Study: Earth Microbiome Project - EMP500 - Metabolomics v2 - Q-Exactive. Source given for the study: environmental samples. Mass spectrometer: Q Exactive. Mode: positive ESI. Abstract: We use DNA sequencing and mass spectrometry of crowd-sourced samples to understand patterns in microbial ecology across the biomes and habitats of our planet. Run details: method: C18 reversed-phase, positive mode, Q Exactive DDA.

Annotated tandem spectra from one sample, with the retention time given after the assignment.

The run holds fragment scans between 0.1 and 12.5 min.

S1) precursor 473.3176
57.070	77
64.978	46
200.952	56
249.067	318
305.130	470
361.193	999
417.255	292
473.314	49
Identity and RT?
Likely formula C29H45O3P ([M+H]+, ion C29H46O3P+). Observed at 9.1 min.
Peaks: 57.070 = C4H9+ | 249.067 = C13H14O3P+ | 305.130 = C17H22O3P+ | 361.193 = C21H30O3P+ | 417.255 = C25H38O3P+ loss of C4H8 | 473.314 = C29H46O3P+ precursor
Chance of each structure for C29H45O3P [M+H]+: CC(C)(C)c1ccc(OP(C)(=O)Oc2ccc(C(C)(C)C)cc2C(C)(C)C)c(C(C)(C)C)c1 (0.25) | bis(2,4-ditert-butylphenyl) methyl phosphite, COP(Oc1ccc(C(C)(C)C)cc1C(C)(C)C)Oc1ccc(C(C)(C)C)cc1C(C)(C)C (0.14) | Cc1cc(C(C)(C)C)c(OP(O)Oc2ccc(C(C)(C)C)cc2C(C)(C)C)c(C(C)(C)C)c1 (0.11) | none of these (0.50)

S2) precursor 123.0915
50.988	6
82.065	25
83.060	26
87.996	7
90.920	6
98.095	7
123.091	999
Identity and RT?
The ion is C7H11N2+. Observed at 11.7 min.
Peaks: 82.065 = C5H8N+ loss of C2H3N | 83.060 = C4H7N2+ loss of C3H4 | 123.091 = C7H11N2+ precursor

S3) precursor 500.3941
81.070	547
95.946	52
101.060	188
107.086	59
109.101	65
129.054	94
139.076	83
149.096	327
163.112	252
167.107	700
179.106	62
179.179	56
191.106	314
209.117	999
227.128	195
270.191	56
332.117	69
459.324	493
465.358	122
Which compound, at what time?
Likely formula C28H50O6 ([M+NH4]+, ion C28H54NO6+). Observed at 8.8 min.
Peaks: 81.070 = C6H9+ | 101.060 = C5H9O2+ | 107.086 = C8H11+ | 109.101 = C8H13+ | 129.054 = C6H9O3+ | 139.076 = C8H11O2+ | 149.096 = C10H13O+ | 163.112 = C11H15O+ | 167.107 = C10H15O2+ | 179.106 = C11H15O2+ | 179.179 = C13H23+ | 191.106 = C12H15O2+ | 209.117 = C12H17O3+ | 227.128 = C12H19O4+ | 465.358 = C28H49O5+ loss of H2O + NH3

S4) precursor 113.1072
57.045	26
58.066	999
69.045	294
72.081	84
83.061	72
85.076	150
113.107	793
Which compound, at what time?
Likely formula C6H12N2 ([M+H]+, ion C6H13N2+). Class: Organonitrogen compounds. Observed at 11.7 min.
Peaks: 58.066 = C3H8N+ loss of C3H5N | 69.045 = C3H5N2+ loss of C3H8 | 72.081 = C4H10N+ loss of C2H3N | 83.061 = C4H7N2+ loss of C2H6 | 85.076 = C4H9N2+ loss of C2H4 | 113.107 = C6H13N2+ precursor
Chance of each structure for C6H13N2 [M]+: cyanomethyl-ethyl-dimethylazanium, CC[N+](C)(C)CC#N (0.15) | none of these (0.85)

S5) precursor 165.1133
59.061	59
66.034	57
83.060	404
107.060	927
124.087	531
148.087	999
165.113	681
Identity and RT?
The ion is C8H13N4+. Observed at 11.8 min.
Peaks: 59.061 = C2H7N2+ | 66.034 = C4H4N+ loss of C4H9N3 | 83.060 = C4H7N2+ loss of C4H6N2 | 107.060 = C6H7N2+ loss of C2H6N2 | 124.087 = C6H10N3+ loss of C2H3N | 148.087 = C8H10N3+ loss of NH3 | 165.113 = C8H13N4+ precursor

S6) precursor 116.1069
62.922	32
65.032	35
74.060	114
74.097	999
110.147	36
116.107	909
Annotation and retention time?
The ion is C6H14NO+. Class: Carboxylic acids and derivatives. Observed at 9.7 min.
Peaks: 74.060 = C3H8NO+ loss of C3H6 | 74.097 = C4H12N+ loss of C2H2O | 116.107 = C6H14NO+ precursor

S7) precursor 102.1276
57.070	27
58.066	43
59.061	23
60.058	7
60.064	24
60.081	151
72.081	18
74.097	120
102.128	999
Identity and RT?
The ion is C6H16N+. Observed at 11.8 min.
Peaks: 57.070 = C4H9+ loss of C2H7N | 58.066 = C3H8N+ loss of C3H8 | 60.081 = C3H10N+ loss of C3H6 | 72.081 = C4H10N+ loss of C2H6 | 74.097 = C4H12N+ loss of C2H4 | 102.128 = C6H16N+ precursor

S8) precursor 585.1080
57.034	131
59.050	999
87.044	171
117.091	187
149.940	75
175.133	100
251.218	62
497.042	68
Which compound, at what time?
Formula C24H24O17 ([M+H]+), rings plus double bonds: 13. No structure assigned. Observed at 10.0 min.
Peaks: 57.034 = C3H5O+ | 59.050 = C3H7O+ | 87.044 = C4H7O2+ | 117.091 = C6H13O2+

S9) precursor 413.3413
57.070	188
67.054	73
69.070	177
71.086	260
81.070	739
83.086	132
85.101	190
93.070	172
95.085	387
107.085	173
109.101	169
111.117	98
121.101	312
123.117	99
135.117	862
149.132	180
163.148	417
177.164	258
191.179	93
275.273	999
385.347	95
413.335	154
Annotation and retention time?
The ion is C28H45O2+. Observed at 8.7 min.
Peaks: 57.070 = C4H9+ | 67.054 = C5H7+ | 69.070 = C5H9+ | 71.086 = C5H11+ | 81.070 = C6H9+ | 83.086 = C6H11+ | 85.101 = C6H13+ | 93.070 = C7H9+ | 95.085 = C7H11+ | 107.085 = C8H11+ | 109.101 = C8H13+ | 111.117 = C8H15+ | 121.101 = C9H13+ | 123.117 = C9H15+ | 135.117 = C10H15+ | 149.132 = C11H17+ | 163.148 = C12H19+ | 177.164 = C13H21+ | 191.179 = C14H23+ | 275.273 = C20H35+ | 385.347 = C27H45O+ loss of CO

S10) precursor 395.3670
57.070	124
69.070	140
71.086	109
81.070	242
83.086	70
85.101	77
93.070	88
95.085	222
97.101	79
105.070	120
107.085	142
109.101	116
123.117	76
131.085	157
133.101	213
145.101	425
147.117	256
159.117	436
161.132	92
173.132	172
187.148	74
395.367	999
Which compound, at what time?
The ion is C29H47+. Observed at 9.2 min.
Peaks: 57.070 = C4H9+ | 69.070 = C5H9+ | 71.086 = C5H11+ | 81.070 = C6H9+ | 83.086 = C6H11+ | 85.101 = C6H13+ | 93.070 = C7H9+ | 95.085 = C7H11+ | 97.101 = C7H13+ | 105.070 = C8H9+ | 107.085 = C8H11+ | 109.101 = C8H13+ | 123.117 = C9H15+ | 131.085 = C10H11+ | 133.101 = C10H13+ | 145.101 = C11H13+ | 147.117 = C11H15+ | 159.117 = C12H15+ | 161.132 = C12H17+ | 173.132 = C13H17+ | 187.148 = C14H19+ | 395.367 = C29H47+ precursor
